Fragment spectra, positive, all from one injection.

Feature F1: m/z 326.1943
[111.080, 0.13] <C7H11O+>
[119.085, 0.07] <C9H11+>
[127.075, 0.05] <C7H11O2+ loss of C10H17NO3>
[137.095, 0.05] <C9H13O+ loss of C8H15NO4>
[151.039, 0.07] <C8H7O3+ loss of C9H21NO2>
[165.090, 1.00] <C10H13O2+ loss of C7H15NO3>
[167.033, 0.08] <C8H7O4+ loss of C9H21NO>
[177.054, 0.05] <C10H9O3+ loss of C7H19NO2>
[179.106, 0.27] <C11H15O2+ loss of C6H13NO3>
[186.127, 0.11]
[207.101, 0.49] <C12H15O3+ loss of C5H13NO2>
[225.111, 0.08] <C12H17O4+ loss of C5H11NO>
[266.146, 0.05]
[326.195, 0.25] <C17H28NO5+ precursor>
Annotation: The ion is C17H28NO5+. (p = 0.92). Retention 589 s.

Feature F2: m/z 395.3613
[180.174, 0.05] <C12H22N+>
[197.200, 0.50] <C12H25N2+ loss of C12H22O2>
[198.184, 0.04] <C12H24NO+ loss of C12H23NO>
[377.351, 0.35] <C24H45N2O+ loss of H2O>
[395.361, 1.00] <C24H47N2O2+ precursor>
Annotation: Tentative composition C24H47N2O2+. (p = 0.78). Retention 599 s.

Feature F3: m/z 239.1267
[83.085, 0.05] <C6H11+ loss of C7H8O4>
[95.085, 0.06] <C7H11+ loss of C6H8O4>
[133.100, 0.05] <C10H13+ loss of C3H6O4>
[137.059, 0.20] <C8H9O2+ loss of C5H10O2>
[157.169, 0.14]
[165.054, 0.16] <C9H9O3+ loss of C4H10O>
[165.127, 0.06] <C11H17O+ loss of C2H2O3>
[175.111, 0.05] <C12H15O+ loss of CH2O2 + H2O>
[193.121, 0.95] <C12H17O2+ loss of CH2O2>
[207.137, 0.84]
[221.116, 1.00] <C13H17O3+ loss of H2O>
[239.125, 0.16] <C13H19O4+ precursor>
Annotation: C13H19O4+; most likely C13H18O4 as [M+H]+. No structure assigned. (p = 0.94). Retention 594 s.

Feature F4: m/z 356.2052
[81.070, 0.07] <C6H9+>
[109.064, 0.23] <C7H9O+>
[141.090, 0.19] <C8H13O2+>
[149.095, 0.09] <C10H13O+>
[169.085, 1.00] <C9H13O3+ loss of C9H17NO3>
[177.090, 0.11] <C11H13O2+ loss of C7H17NO4>
[223.096, 0.40] <C12H15O4+ loss of C6H15NO2>
[237.111, 0.56] <C13H17O4+ loss of C5H13NO2>
[241.106, 0.10] <C12H17O5+ loss of C6H13NO>
[255.122, 0.11] <C13H19O5+ loss of C5H11NO>
[339.179, 0.14] <C18H27O6+ loss of NH3>
Annotation: C18H30NO6+; most likely C18H26O6 as [M+NH4]+. No structure assigned. (p = 0.95). Retention 598 s.

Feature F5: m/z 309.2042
[83.085, 0.17] <C6H11+>
[115.038, 1.00] <C5H7O3+ loss of C13H22O>
[133.101, 0.27] <C10H13+ loss of C8H16O4>
[137.059, 0.32] <C8H9O2+ loss of C10H20O2>
[153.054, 0.17] <C8H9O3+ loss of C10H20O>
[165.054, 0.40] <C9H9O3+ loss of C9H20O>
[175.111, 0.23] <C12H15O+ loss of C6H14O3>
[179.106, 0.32] <C11H15O2+ loss of C7H14O2>
[193.121, 0.90] <C12H17O2+ loss of C6H12O2>
[197.080, 0.18] <C10H13O4+ loss of C8H16>
[221.116, 0.53] <C13H17O3+ loss of C5H12O>
[249.184, 0.22] <C16H25O2+ loss of C2H4O2>
[253.142, 0.29] <C14H21O4+ loss of C4H8>
[281.210, 0.58] <C17H29O3+ loss of CO>
Annotation: The ion is C18H29O4+. (p = 1.00). Retention 590 s.

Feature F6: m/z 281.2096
[81.070, 0.09] <C6H9+>
[87.044, 0.10] <C4H7O2+ loss of C13H22O>
[95.085, 0.10] <C7H11+ loss of C10H18O3>
[109.101, 0.11] <C8H13+ loss of C9H16O3>
[115.038, 1.00] <C5H7O3+ loss of C12H22>
[119.085, 0.12] <C9H11+ loss of C8H18O3>
[133.064, 0.29] <C9H9O+ loss of C8H20O2>
[133.100, 0.21] <C10H13+ loss of C7H16O3>
[147.116, 0.09] <C11H15+ loss of C6H14O3>
[151.111, 0.14] <C10H15O+ loss of C7H14O2>
[179.106, 0.24] <C11H15O2+ loss of C6H14O>
[193.122, 0.30] <C12H17O2+ loss of C5H12O>
[263.105, 0.29]
[281.210, 0.49] <C17H29O3+ precursor>
Annotation: The ion is C17H29O3+. (p = 0.96). Retention 591 s.

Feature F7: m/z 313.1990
[179.106, 0.30] <C11H15O2+ loss of C6H14O3>
[207.101, 0.84]
[235.168, 0.11] <C15H23O2+ loss of C2H6O3>
[239.127, 0.09] <C13H19O4+ loss of C4H10O>
[263.163, 1.00] <C16H23O3+ loss of CH6O2>
[295.189, 0.85] <C17H27O4+ loss of H2O>
Annotation: The ion is C17H29O5+. (p = 0.99). Retention 596 s.

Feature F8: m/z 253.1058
[85.028, 0.09] <C4H5O2+ loss of C9H12O3>
[123.044, 0.12] <C7H7O2+ loss of C6H10O3>
[133.100, 0.07] <C10H13+ loss of C3H4O5>
[151.038, 0.34] <C8H7O3+ loss of C5H10O2>
[153.054, 0.07] <C8H9O3+ loss of C5H8O2>
[165.054, 0.07] <C9H9O3+ loss of C4H8O2>
[165.090, 0.08] <C10H13O2+ loss of C3H4O3>
[167.070, 0.52] <C9H11O3+ loss of C4H6O2>
[179.106, 0.37] <C11H15O2+ loss of C2H2O3>
[193.085, 0.08] <C11H13O3+ loss of C2H4O2>
[207.101, 0.92] <C12H15O3+ loss of CH2O2>
[221.117, 0.09]
[235.095, 0.67] <C13H15O4+ loss of H2O>
[253.106, 1.00] <C13H17O5+ precursor>
Annotation: The ion is C13H17O5+. (p = 0.99). Retention 591 s.

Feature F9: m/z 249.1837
[107.085, 0.09] <C8H11+ loss of C8H14O2>
[133.101, 0.12] <C10H13+ loss of C6H12O2>
[147.116, 0.12] <C11H15+ loss of C5H10O2>
[161.132, 0.08] <C12H17+ loss of C4H8O2>
[163.147, 0.17] <C12H19+ loss of C4H6O2>
[173.132, 0.13] <C13H17+ loss of C3H8O2>
[177.163, 0.09] <C13H21+ loss of C3H4O2>
[189.163, 0.11] <C14H21+ loss of C2H4O2>
[203.179, 0.16] <C15H23+ loss of CH2O2>
[207.173, 0.10] <C14H23O+ loss of C2H2O>
[213.163, 0.40] <C16H21+ loss of 2 H2O>
[221.189, 0.08] <C15H25O+ loss of CO>
[231.173, 0.23] <C16H23O+ loss of H2O>
[249.184, 1.00] <C16H25O2+ precursor>
Annotation: The ion is C16H25O2+. (p = 1.00) Co-elutes with F5, which gives this ion as a fragment: possibly formed in the source. Retention 592 s.

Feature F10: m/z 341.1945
[85.028, 0.05] <C4H5O2+>
[113.023, 0.09] <C5H5O3+>
[145.049, 0.06] <C6H9O4+ loss of C12H20O2>
[197.153, 0.14] <C12H21O2+ loss of C6H8O4>
[207.101, 1.00] <C12H15O3+ loss of C6H14O3>
[235.095, 0.37]
[253.106, 0.07] <C13H17O5+ loss of C5H12O>
[267.121, 0.24] <C14H19O5+ loss of C4H10O>
Annotation: C18H29O6+; most likely C18H28O6 as [M+H]+. No structure assigned. (p = 0.90). Retention 593 s.

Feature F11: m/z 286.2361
[81.070, 0.07] <C6H9+>
[83.085, 0.04] <C6H11+>
[95.085, 0.11] <C7H11+ loss of C9H21NO3>
[97.101, 0.04] <C7H13+ loss of C9H19NO3>
[109.101, 0.11] <C8H13+ loss of C8H19NO3>
[121.101, 0.09] <C9H13+ loss of C7H19NO3>
[135.116, 0.10] <C10H15+ loss of C6H17NO3>
[138.127, 0.04] <C9H16N+ loss of C7H16O3>
[152.143, 0.05] <C10H18N+ loss of C6H14O3>
[191.178, 0.13] <C14H23+ loss of C2H9NO3>
[208.205, 0.17] <C14H26N+ loss of C2H6O3>
[209.189, 0.08] <C14H25O+ loss of C2H7NO2>
[236.200, 0.06] <C15H26NO+ loss of CH6O2>
[254.210, 1.00] <C15H28NO2+ loss of CH4O>
Annotation: The ion is C16H32NO3+. (p = 1.00). Retention 597 s.

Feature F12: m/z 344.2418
[88.075, 0.11]
[106.086, 0.12]
[115.039, 0.53] <C5H7O3+>
[165.054, 0.19] <C9H9O3+ loss of C9H25NO2>
[175.111, 0.11] <C12H15O+ loss of C6H19NO4>
[179.106, 0.11] <C11H15O2+ loss of C7H19NO3>
[193.121, 0.46]
[221.117, 0.48]
[239.127, 0.10]
[249.183, 0.17] <C16H25O2+ loss of C2H9NO3>
[253.142, 0.60]
[277.177, 0.19]
[281.210, 1.00] <C17H29O3+ loss of CH5NO2>
[309.204, 0.61] <C18H29O4+ loss of H2O + NH3>
Annotation: C18H34NO5+; most likely C18H30O5 as [M+NH4]+. No structure assigned. (p = 0.98). Retention 592 s.

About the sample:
Instrument: Q Exactive
Run type: blank
Method: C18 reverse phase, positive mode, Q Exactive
Project: Soil DOM
Keywords: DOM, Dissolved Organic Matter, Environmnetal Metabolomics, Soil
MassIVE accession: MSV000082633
